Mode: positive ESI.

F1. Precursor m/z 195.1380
(55.0549 25) <C4H7+>
(67.0548 35) <C5H7+>
(79.0547 27) <C6H7+>
(81.0704 100) <C6H9+>
(83.0497 24) <C5H7O+>
(85.0653 71) <C5H9O+>
(93.0703 71) <C7H9+>
(95.0860 37) <C7H11+>
(101.0600 42) <C5H9O2+>
(105.0702 22) <C8H9+>
(107.0858 63) <C8H11+>
(109.0653 21) <C7H9O+>
(119.0858 22) <C9H11+>
(121.1014 39)
(133.1013 30)
(135.1169 81)
(137.0961 29) <C9H13O+>
(149.1327 23) <C11H17+>
(151.1118 30) <C10H15O+>
(155.0854 27)
(159.1168 39)
(177.1271 28) <C12H17O+>
Interpretation: Ion formula C12H19O2+; adduct and structure open. Eluted at 4.5 min.

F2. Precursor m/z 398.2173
(57.0706 9) <C4H9+>
(74.0970 100)
(75.1000 4)
(81.0701 3)
(93.0702 4)
(95.0862 4) <C7H11+>
(107.0858 9) <C8H11+>
(121.1013 4)
(133.1008 3)
(145.1009 3)
(149.0967 4)
(151.0752 7) <C9H11O2+>
(159.1162 3)
(163.1119 3)
(167.1068 11) <C10H15O2+>
(173.1321 3)
(175.1113 3)
(219.2223 4)
(285.1849 3)
(317.1737 3)
(345.1685 4)
(380.2187 5)
Interpretation: Ion formula C20H32NO7+; adduct and structure open. Eluted at 4.5 min.

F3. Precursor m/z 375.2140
(60.0451 4)
(107.0859 4) <C8H11+>
(121.1014 3)
(123.1169 3)
(133.1012 7)
(147.1168 3)
(149.0961 6)
(155.0853 3) <C12H11+>
(159.1167 3)
(163.1117 4) <C11H15O+>
(197.1325 3) <C15H17+>
(211.1480 6)
(253.1947 15) <C19H25+>
(254.1980 3)
(271.2053 7) <C19H27O+>
(299.2005 5) <C20H27O2+>
(316.2271 3)
(317.2100 10) <C18H30NaO3+>
(339.1925 2)
(357.2032 15) <C20H30NaO4+>
(358.2063 3)
(375.2137 100) <C20H32NaO5+ precursor>
Interpretation: Likely formula C20H32O5 ([M+Na]+, ion C20H32NaO5+). Eluted at 4.8 min.

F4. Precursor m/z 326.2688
(57.0705 9) <C4H9+>
(60.0450 5) <C2H6NO+>
(74.0970 100) <C4H12N+>
(95.0860 6) <C7H11+>
(107.0858 6) <C8H11+>
(135.0805 6) <C9H11O+>
(145.1010 5)
(147.0805 8) <C10H11O+>
(161.0958 6) <C11H13O+>
(187.0752 5)
(187.1114 5)
(213.1269 6)
(225.1272 6)
(229.1227 5)
(243.1373 7)
(254.1664 11)
(267.1741 8)
(269.1894 22)
(283.1689 7)
(285.1840 18)
(309.1848 9)
(314.0775 7)
Interpretation: Ion formula C19H36NO3+; adduct and structure open. Eluted at 4.7 min.

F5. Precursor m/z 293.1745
(74.0970 25)
(81.0704 33) <C6H9+>
(95.0859 31) <C7H11+>
(107.0858 36) <C8H11+>
(113.0600 25) <C6H9O2+>
(115.0755 73) <C6H11O2+>
(119.0857 35) <C9H11+>
(121.1014 25)
(133.1009 21)
(135.1168 48)
(145.1010 24)
(159.1169 35)
(171.1167 38) <C13H15+>
(173.0959 21) <C12H13O+>
(201.1633 21) <C15H21+>
(203.1427 35) <C14H19O+>
(211.1478 21) <C16H19+>
(229.1585 73) <C16H21O+>
(231.1377 100) <C15H19O2+>
(247.1689 52) <C16H23O2+>
(277.1429 45) <C16H21O4+>
(293.1744 61) <C17H25O4+ precursor>
Interpretation: Likely formula C17H24O4 ([M+H]+, ion C17H25O4+). Eluted at 4.5 min.

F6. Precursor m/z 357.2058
(60.0450 11)
(109.1014 16) <C8H13+>
(129.0699 13) <C10H9+>
(131.0856 21)
(133.1012 18)
(145.1011 12)
(147.0804 26) <C10H11O+>
(169.1010 10) <C13H13+>
(171.1168 10) <C13H15+>
(173.1324 13)
(187.1116 100) <C13H15O+>
(188.1151 16)
(195.1168 10) <C15H15+>
(251.1792 13) <C19H23+>
(253.1945 19) <C19H25+>
(255.2101 11)
(269.1895 20) <C19H25O+>
(299.2002 16) <C20H27O2+>
(301.2157 30) <C20H29O2+>
(311.1998 11)
(315.1950 39) <C20H27O3+>
(357.2058 11) <C22H29O4+ precursor>
Interpretation: Ion formula C22H29O4+; adduct and structure open. Class: Prenol lipids. Eluted at 4.8 min.

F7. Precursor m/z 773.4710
(82.0268 2)
(336.2292 10)
(337.2330 3)
(380.2194 31) <C22H31NNaO3+>
(381.2225 8)
(382.2269 1)
(389.1910 1)
(398.2298 100) <C22H33NNaO4+>
(399.2330 28)
(400.2362 4)
(439.2545 1)
Interpretation: Ion formula C44H66N2NaO8+; adduct and structure open. Eluted at 4.7 min.

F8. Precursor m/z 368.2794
(57.0706 9) <C4H9+>
(74.0970 100) <C4H12N+>
(75.1003 4)
(83.0494 3)
(91.0574 2)
(95.0857 2)
(107.0857 3)
(108.0813 2)
(119.0853 2)
(121.1015 3)
(133.1010 2)
(147.1166 2)
(225.1273 3)
(227.0341 7)
(241.1575 2)
(267.1740 5)
(283.1687 4)
(295.0232 10)
(311.1633 4)
(313.0340 41)
(314.0371 7)
(351.0855 7)
Interpretation: Ion formula C21H38NO4+; adduct and structure open. Eluted at 4.5 min.

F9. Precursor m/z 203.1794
(69.0705 22) <C5H9+>
(81.0705 32) <C6H9+>
(91.0548 11) <C7H7+>
(93.0703 16) <C7H9+>
(95.0860 47) <C7H11+>
(105.0702 93) <C8H9+>
(107.0858 24) <C8H11+>
(109.1016 38) <C8H13+>
(119.0857 66) <C9H11+>
(121.1014 23)
(131.0857 14)
(133.1013 52)
(145.1013 21)
(147.1168 78)
(148.1204 12)
(157.1014 12)
(159.1169 28)
(161.0962 12)
(161.1325 38) <C12H17+>
(175.1483 14) <C13H19+>
(185.1327 11)
(203.1793 100) <C15H23+ precursor>
Interpretation: Ion formula C15H23+; adduct and structure open. Eluted at 4.5 min.

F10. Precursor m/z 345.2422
(74.0970 4)
(81.0704 4) <C6H9+>
(95.0861 4) <C7H11+>
(107.0859 6) <C8H11+>
(109.1015 3) <C8H13+>
(119.0857 3) <C9H11+>
(121.1016 4)
(133.1014 4)
(145.1011 4)
(147.1167 3)
(159.0806 5) <C11H11O+>
(161.0598 3) <C10H9O2+>
(171.0805 3) <C12H11O+>
(187.1117 3) <C13H15O+>
(201.0912 19) <C13H13O2+>
(227.1068 4)
(227.1432 4) <C16H19O+>
(283.1686 7)
(287.2004 3) <C19H27O2+>
(301.1799 6) <C19H25O3+>
(329.1749 10)
(345.2425 100) <C22H33O3+ precursor>
Interpretation: Ion formula C22H33O3+; adduct and structure open. Eluted at 4.7 min.
Candidates for C22H32O3 [M+H]+, with the chance of each: 0.26 Metenolone acetate, CC(=O)OC1CCC2C3CCC4CC(=O)C=C(C)C4(C)C3CCC12C; 0.03 CC(=O)CC12CCCC(C)(CO)C1CCC1(C)c3cocc3CCC12; 0.71 none of these

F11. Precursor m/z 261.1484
(81.0704 31) <C6H9+>
(95.0860 30) <C7H11+>
(105.0701 36) <C8H9+>
(107.0858 34) <C8H11+>
(109.0648 25) <C7H9O+>
(119.0855 33) <C9H11+>
(133.1013 23)
(145.1011 25)
(147.1167 27)
(159.1169 60)
(171.1169 24) <C13H15+>
(173.1326 33)
(187.0753 88) <C12H11O2+>
(197.1323 24) <C15H17+>
(199.1480 45) <C15H19+>
(203.1791 41)
(215.1430 59) <C15H19O+>
(216.1495 28)
(217.1586 100) <C15H21O+>
(243.1377 64) <C16H19O2+>
(245.1531 36)
(261.1499 90) <C16H21O3+ precursor>
Interpretation: Ion formula C16H21O3+; adduct and structure open. Eluted at 4.6 min.

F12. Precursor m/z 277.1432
(69.0341 26) <C4H5O+>
(81.0704 13) <C6H9+>
(93.0704 13) <C7H9+>
(95.0860 15) <C7H11+>
(105.0701 20) <C8H9+>
(107.0858 18) <C8H11+>
(119.0857 17) <C9H11+>
(121.1013 13)
(131.0855 12)
(133.1011 13)
(145.1012 20)
(159.1168 28)
(161.1324 15) <C12H17+>
(171.1167 14) <C13H15+>
(185.1326 31) <C14H17+>
(189.1274 12) <C13H17O+>
(203.1432 19) <C14H19O+>
(213.1274 72) <C15H17O+>
(214.1308 17)
(231.1378 92) <C15H19O2+>
(232.1414 19)
(277.1433 100) <C16H21O4+ precursor>
Interpretation: Ion formula C16H21O4+; adduct and structure open. Eluted at 4.7 min.

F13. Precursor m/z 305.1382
(81.0705 13) <C6H9+>
(93.0703 10) <C7H9+>
(95.0860 15) <C7H11+>
(105.0701 12) <C8H9+>
(107.0859 19) <C8H11+>
(109.1014 14) <C8H13+>
(112.0396 11)
(119.0858 12) <C9H11+>
(121.1012 10)
(133.1013 11)
(145.1013 10)
(159.1168 12)
(171.1167 10) <C13H15+>
(173.1328 9)
(175.1119 9) <C12H15O+>
(177.0545 100) <C10H9O3+>
(178.0580 13)
(189.0545 20) <C11H9O3+>
(203.0701 22) <C12H11O3+>
(203.1427 10) <C14H19O+>
(259.1330 14) <C16H19O3+>
(305.1381 100) <C17H21O5+ precursor>
Interpretation: Ion formula C17H21O5+; adduct and structure open. Eluted at 4.6 min.

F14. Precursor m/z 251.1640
(81.0704 49) <C6H9+>
(93.0703 41) <C7H9+>
(95.0859 43) <C7H11+>
(99.0444 78) <C5H7O2+>
(105.0702 39) <C8H9+>
(107.0859 41) <C8H11+>
(109.1014 28) <C8H13+>
(119.0857 43) <C9H11+>
(121.1013 100)
(131.0854 29)
(133.1015 37)
(145.1014 28)
(155.0854 55) <C12H11+>
(159.1166 39)
(169.1009 30) <C13H13+>
(171.1169 30) <C13H15+>
(173.1325 49)
(197.1326 78) <C15H17+>
(209.1325 38)
(211.1477 61)
(215.1428 50) <C15H19O+>
(233.1534 82) <C15H21O2+>
Interpretation: Likely formula C15H22O3 ([M+H]+, ion C15H23O3+). Eluted at 4.5 min.
Candidates for C15H22O3 [M+H]+, with the chance of each: 0.15 Hydroxyvalerenic Acid, CC(=CC1CCC(C)C2C1=C(C)CC2O)C(=O)O; 0.85 none of these

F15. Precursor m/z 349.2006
(74.0970 37)
(95.0859 16) <C7H11+>
(107.0858 14) <C8H11+>
(109.1014 100) <C8H13+>
(123.0442 11) <C7H7O2+>
(163.0752 19) <C10H11O2+>
(171.1167 13) <C13H15+>
(177.0910 11) <C11H13O2+>
(203.1066 14) <C13H15O2+>
(215.1430 20) <C15H19O+>
(227.1429 18) <C16H19O+>
(244.1693 27)
(245.1521 26)
(257.1895 12) <C18H25O+>
(271.1684 15)
(285.1844 90) <C19H25O2+>
(286.1859 28)
(290.1754 11)
(303.1951 41) <C19H27O3+>
(304.1979 13)
(331.1901 22) <C20H27O4+>
(349.2019 11) <C20H29O5+ precursor>
Interpretation: Likely formula C20H28O5 ([M+H]+, ion C20H29O5+). Eluted at 4.6 min.

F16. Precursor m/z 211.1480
(55.0549 3)
(57.0706 3)
(67.0548 4) <C5H7+>
(69.0705 10) <C5H9+>
(71.0497 3)
(81.0704 6) <C6H9+>
(83.0860 10) <C6H11+>
(93.0703 5) <C7H9+>
(95.0859 6) <C7H11+>
(107.0859 5) <C8H11+>
(111.0807 3)
(121.1014 3)
(123.0806 9)
(141.0699 5) <C11H9+>
(149.1324 7)
(153.0910 7)
(155.0855 100) <C12H11+>
(156.0890 14)
(166.1590 9)
(169.1011 12) <C13H13+>
(183.1169 4)
(211.1499 19) <C16H19+ precursor>
Interpretation: Ion formula C16H19+; adduct and structure open. Eluted at 4.7 min.

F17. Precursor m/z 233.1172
(85.0289 33) <C4H5O2+>
(93.0703 6) <C7H9+>
(105.0702 7) <C8H9+>
(107.0859 7) <C8H11+>
(119.0857 7) <C9H11+>
(121.1014 5)
(131.0856 11)
(137.0598 6) <C8H9O2+>
(145.1011 6)
(147.0805 6) <C10H11O+>
(149.0597 10) <C9H9O2+>
(149.0959 8)
(151.0322 23)
(155.0854 10) <C12H11+>
(159.1169 5)
(173.0962 6) <C12H13O+>
(175.0754 5) <C11H11O2+>
(177.0547 15) <C10H9O3+>
(191.1066 20) <C12H15O2+>
(215.1067 39) <C14H15O2+>
(216.1099 7)
(233.1166 100) <C14H17O3+ precursor>
Interpretation: Ion formula C14H17O3+; adduct and structure open. Eluted at 4.7 min.

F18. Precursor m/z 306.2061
(57.0705 12) <C4H9+>
(74.0970 100)
(75.1003 5)
(81.0704 5) <C6H9+>
(93.0702 4)
(95.0498 3)
(95.0860 5) <C7H11+>
(105.0701 3)
(107.0858 6) <C8H11+>
(109.1013 5) <C8H13+>
(119.0857 4)
(121.1012 7)
(133.1011 4)
(145.1011 4)
(159.1167 4)
(163.0759 3)
(187.1482 7) <C14H19+>
(215.1425 3)
(233.1166 9) <C14H17O3+>
(243.1382 4) <C16H19O2+>
(261.1475 4)
(289.1075 4)
Interpretation: Ion formula C18H28NO3+; adduct and structure open. Eluted at 4.8 min.

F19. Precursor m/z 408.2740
(60.0450 14)
(74.0969 24)
(95.0858 5) <C7H11+>
(109.1014 6) <C8H13+>
(121.1012 15)
(133.1011 7)
(145.1010 7)
(147.1167 16)
(149.0960 34)
(159.1166 6)
(161.1324 8) <C12H17+>
(171.1168 8) <C13H15+>
(189.1273 7) <C13H17O+>
(197.1324 5) <C15H17+>
(207.1378 6) <C13H19O2+>
(243.2102 8) <C18H27+>
(253.1947 20)
(271.2051 33) <C19H27O+>
(272.2085 7)
(313.2156 11)
(331.2256 9)
(408.2746 100) <C23H38NO5+ precursor>
Interpretation: Ion formula C23H38NO5+; adduct and structure open. Eluted at 4.6 min.

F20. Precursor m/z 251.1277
(81.0704 16) <C6H9+>
(93.0703 9) <C7H9+>
(95.0859 20) <C7H11+>
(107.0857 11) <C8H11+>
(117.0699 9) <C9H9+>
(123.0442 37) <C7H7O2+>
(131.0859 9)
(133.1012 11)
(137.0233 100) <C7H5O3+>
(141.0699 9) <C11H9+>
(155.0855 49) <C12H11+>
(159.1167 17)
(169.1010 18) <C13H13+>
(183.1166 17)
(195.1169 14)
(197.1325 33)
(205.1223 43) <C13H17O2+>
(209.1329 10)
(211.1480 40)
(233.1170 90) <C14H17O3+>
(234.1206 17)
(251.1276 57) <C14H19O4+ precursor>
Interpretation: Likely formula C14H18O4 ([M+H]+, ion C14H19O4+). Eluted at 4.8 min.

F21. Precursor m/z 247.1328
(93.0703 30) <C7H9+>
(95.0858 30) <C7H11+>
(105.0702 38) <C8H9+>
(107.0858 31) <C8H11+>
(119.0857 42) <C9H11+>
(121.1016 29)
(131.0858 30)
(133.1010 30)
(145.1013 35)
(147.1169 27)
(159.1167 47)
(161.0963 31) <C11H13O+>
(161.1321 25) <C12H17+>
(175.1116 30) <C12H15O+>
(185.1319 27) <C14H17+>
(187.1116 27) <C13H15O+>
(201.1274 42) <C14H17O+>
(203.1068 29) <C13H15O2+>
(203.1428 49) <C14H19O+>
(229.1222 54) <C15H17O2+>
(231.1382 32)
(247.1320 100) <C15H19O3+ precursor>
Interpretation: Ion formula C15H19O3+; adduct and structure open. Eluted at 4.5 min.

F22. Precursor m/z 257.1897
(69.0705 22) <C5H9+>
(145.0648 14) <C10H9O+>
(145.1010 16)
(149.0963 12)
(159.0803 33) <C11H11O+>
(171.1166 14) <C13H15+>
(173.0961 14) <C12H13O+>
(173.1319 11)
(175.1115 9) <C12H15O+>
(187.1117 28) <C13H15O+>
(189.1277 9) <C13H17O+>
(199.1118 8) <C14H15O+>
(201.1273 60) <C14H17O+>
(201.1617 14)
(202.1310 10)
(211.1481 9) <C16H19+>
(213.1273 24) <C15H17O+>
(214.1335 8)
(215.1430 47) <C15H19O+>
(216.1465 9)
(217.1223 8)
(257.1896 100) <C18H25O+ precursor>
Interpretation: Ion formula C18H25O+; adduct and structure open. Eluted at 4.6 min.

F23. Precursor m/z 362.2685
(60.0451 37)
(74.0970 100)
(81.0704 40) <C6H9+>
(85.0654 20) <C5H9O+>
(93.0704 31) <C7H9+>
(95.0859 30) <C7H11+>
(105.0700 24) <C8H9+>
(107.0858 60) <C8H11+>
(109.1013 41) <C8H13+>
(119.0858 29) <C9H11+>
(121.1013 43)
(123.1170 25)
(133.1011 30)
(135.0804 25) <C9H11O+>
(145.1012 30)
(147.1167 27)
(149.0962 24)
(159.1169 29)
(167.1069 22) <C10H15O2+>
(229.1589 22) <C16H21O+>
(299.1637 22)
(362.2710 98) <C22H36NO3+ precursor>
Interpretation: Ion formula C22H36NO3+; adduct and structure open. Eluted at 4.7 min.

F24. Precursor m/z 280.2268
(60.0451 23) <C2H6NO+>
(69.0705 7) <C5H9+>
(81.0704 20) <C6H9+>
(93.0703 8) <C7H9+>
(95.0859 23) <C7H11+>
(105.0702 24) <C8H9+>
(107.0858 16) <C8H11+>
(109.1015 21) <C8H13+>
(119.0857 36) <C9H11+>
(121.1014 11)
(123.1169 9)
(133.1012 18)
(147.1168 39)
(161.1325 14) <C12H17+>
(163.1481 8) <C12H19+>
(203.1794 100) <C15H23+>
(204.1827 18)
(220.2060 9) <C15H26N+>
(221.1896 10) <C15H25O+>
(238.2168 6) <C15H28NO+>
(262.2163 13) <C17H28NO+>
(280.2269 52) <C17H30NO2+ precursor>
Interpretation: Likely formula C17H29NO2 ([M+H]+, ion C17H30NO2+). Eluted at 4.6 min.

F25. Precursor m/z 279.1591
(69.0705 50) <C5H9+>
(81.0704 44) <C6H9+>
(93.0704 31) <C7H9+>
(95.0859 61) <C7H11+>
(105.0701 32) <C8H9+>
(107.0859 56) <C8H11+>
(109.1015 37) <C8H13+>
(119.0857 39) <C9H11+>
(121.1014 69)
(123.1168 30)
(133.1012 36)
(145.1013 30)
(147.1169 49)
(159.1168 29)
(161.1327 25) <C12H17+>
(173.1325 28)
(197.1326 40) <C15H17+>
(203.1791 46)
(211.1117 25) <C15H15O+>
(215.1426 36) <C15H19O+>
(266.1304 56)
(279.1586 100) <C16H23O4+ precursor>
Interpretation: Ion formula C16H23O4+; adduct and structure open. Eluted at 4.8 min.

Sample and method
Source given for the study: environmental samples
Instrument: Q Exactive HF
Preparation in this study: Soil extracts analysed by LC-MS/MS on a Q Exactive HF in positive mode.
Setting: forest
Method: positive mode LC-MS/MS, Q Exactive HF
Material: forest soil
Project: Tuebingen Forest Soil Meta-Metabolome
Keywords: Soil, Meta-Metabolome
